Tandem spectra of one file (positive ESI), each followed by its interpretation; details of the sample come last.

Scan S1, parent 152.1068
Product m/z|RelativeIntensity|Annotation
107.073|173|C7H9N+•
108.081|93|C7H10N+
119.073|186|C8H9N+•
132.081|39|
134.096|999|C9H12N+
152.107|550|C9H14NO+ precursor
Result: Composition C9H14NO+; not identified further. Confidence 1.00. Retention 56 s.

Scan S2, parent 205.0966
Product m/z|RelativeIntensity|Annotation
118.065|120|C8H8N+
132.081|52|C9H10N+
144.081|157|C10H10N+
146.060|837|C9H8NO+
159.092|85|C10H11N2+
170.060|52|C11H8NO+
188.070|999|C11H10NO2+
205.095|41|C11H13N2O2+ precursor
Result: Neutral formula C11H12N2O2 ([M+H]+); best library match Tryptophan, SMILES NC(Cc1c[nH]c2ccccc12)C(=O)O. Ambiguous: O=C(O)CNCc1c[nH]c2ccccc12 fits too. Retention 57 s.

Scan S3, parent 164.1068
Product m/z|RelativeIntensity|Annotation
91.054|20|C7H7+
118.065|17|C8H8N+
119.073|46|
120.081|462|C8H10N+
121.088|43|
132.081|15|C9H10N+
134.096|342|C9H12N+
146.096|27|C10H12N+
164.107|999|C10H14NO+ precursor
Result: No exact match. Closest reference: 2-(N-Ethyl-m-toluidino)ethanol, CCN(CCO)c1cccc(C)c1 ([M+H]+ 180.1383), shifted by -16.0313 (-CH4). Likely C10H13NO, observed as [M+H]+. The scaffold is a hypothesis. Retention 58 s.

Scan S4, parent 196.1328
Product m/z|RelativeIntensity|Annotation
119.073|17|
120.081|162|C8H10N+
132.081|33|C9H10N+
133.088|162|
134.096|276|C9H12N+
151.099|193|C9H13NO+•
152.107|69|C9H14NO+
160.112|81|C11H14N+
178.122|309|C11H16NO+
196.133|999|C11H18NO2+ precursor
Result: 2,2'-[(4-Methylphenyl)imino]diethanol, C11H17NO2, [M+H]+, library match (level 2). SMILES Cc1ccc(N(CCO)CCO)cc1. Retention 60 s.

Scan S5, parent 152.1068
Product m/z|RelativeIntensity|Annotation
107.073|179|C7H9N+•
108.081|91|C7H10N+
119.073|183|C8H9N+•
132.081|36|
134.096|999|C9H12N+
152.107|577|C9H14NO+ precursor
Result: Composition C9H14NO+; not identified further. Confidence 1.00. Retention 62 s.

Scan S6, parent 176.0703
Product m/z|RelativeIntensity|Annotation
81.033|26|C5H5O+
97.065|19|
108.044|316|C6H6NO+
126.055|389|C6H8NO2+
133.052|18|
141.091|38|
148.075|116|C9H10NO+
176.070|999|C10H10NO2+ precursor
Result: Composition C10H10NO2+; not identified further. Confidence 1.00. Retention 62 s.

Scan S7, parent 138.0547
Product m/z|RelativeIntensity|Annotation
96.044|48|C5H6NO+
108.081|12|
110.060|10|
120.044|282|C7H6NO+
138.055|999|C7H8NO2+ precursor
Result: Composition C7H8NO2+; not identified further. Confidence 1.00. Retention 66 s.

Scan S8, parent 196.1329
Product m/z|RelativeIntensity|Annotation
119.073|16|
120.081|145|C8H10N+
132.081|31|C9H10N+
133.088|151|
134.096|252|C9H12N+
151.099|184|C9H13NO+•
152.107|67|C9H14NO+
160.112|72|C11H14N+
178.122|310|C11H16NO+
196.133|999|C11H18NO2+ precursor
Result: Neutral formula C11H17NO2 ([M+H]+); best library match 2,2'-[(4-Methylphenyl)imino]diethanol, SMILES Cc1ccc(N(CCO)CCO)cc1. Retention 66 s.

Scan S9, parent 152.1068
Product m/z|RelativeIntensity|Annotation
107.073|181|C7H9N+•
108.081|104|C7H10N+
119.073|177|C8H9N+•
132.081|35|
134.096|999|C9H12N+
152.107|617|C9H14NO+ precursor
Result: Composition C9H14NO+; not identified further. Confidence 1.00. Retention 68 s.

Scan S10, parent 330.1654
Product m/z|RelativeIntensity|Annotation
84.044|325|C4H6NO+
86.096|875|C5H12N+
88.039|143|C3H6NO2+
106.050|999|C3H8NO3+
129.066|102|C5H9N2O2+
141.066|87|C6H9N2O2+
197.128|733|C10H17N2O2+
225.123|92|C11H17N2O3+
312.154|103|C14H22N3O5+
Result: Composition C14H24N3O6+; not identified further. Confidence 1.00. Retention 69 s.
Candidates, with the chance of each: Glu-Leu-Ser, CC(C)CC(NC(=O)C(N)CCC(=O)O)C(=O)NC(CO)C(=O)O as [M+H-H2O]+, p=0.12 | CC(C)CC(NC(=O)C1CCC(=O)N1)C(=O)NC(CO)C(=O)O as [M+H]+ (in silico), p=0.07 | Glu-Ile-Ser, CCC(C)C(NC(=O)C(N)CCC(=O)O)C(=O)NC(CO)C(=O)O as [M+H-H2O]+, p=0.04 | other, p=0.77

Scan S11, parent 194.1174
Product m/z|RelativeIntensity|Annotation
97.065|53|C6H9O+
115.075|412|C6H11O2+
119.073|95|C8H9N+•
134.096|556|C9H12N+
135.044|452|C8H7O2+
158.096|90|C11H12N+
159.102|50|
176.107|249|C11H14NO+
176.119|82|
194.117|999|C11H16NO2+ precursor
Result: Composition C11H16NO2+; not identified further. Confidence 0.98. Retention 70 s.

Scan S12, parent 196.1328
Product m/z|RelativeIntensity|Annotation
119.073|16|
120.081|137|C8H10N+
132.081|30|C9H10N+
133.088|147|
134.096|251|C9H12N+
151.099|183|C9H13NO+•
152.107|64|C9H14NO+
160.112|73|C11H14N+
178.122|293|C11H16NO+
196.133|999|C11H18NO2+ precursor
Result: Putatively 2,2'-[(4-Methylphenyl)imino]diethanol (C11H17NO2, [M+H]+): Cc1ccc(N(CCO)CCO)cc1. Retention 72 s.

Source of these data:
Organism or sample type: Homo sapiens
Mass spectrometer: Q Exactive
Sample: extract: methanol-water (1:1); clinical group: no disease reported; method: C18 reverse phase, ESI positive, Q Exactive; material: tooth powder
Title: phase2 1000 teeth
Keywords: Teeth, Stains
MassIVE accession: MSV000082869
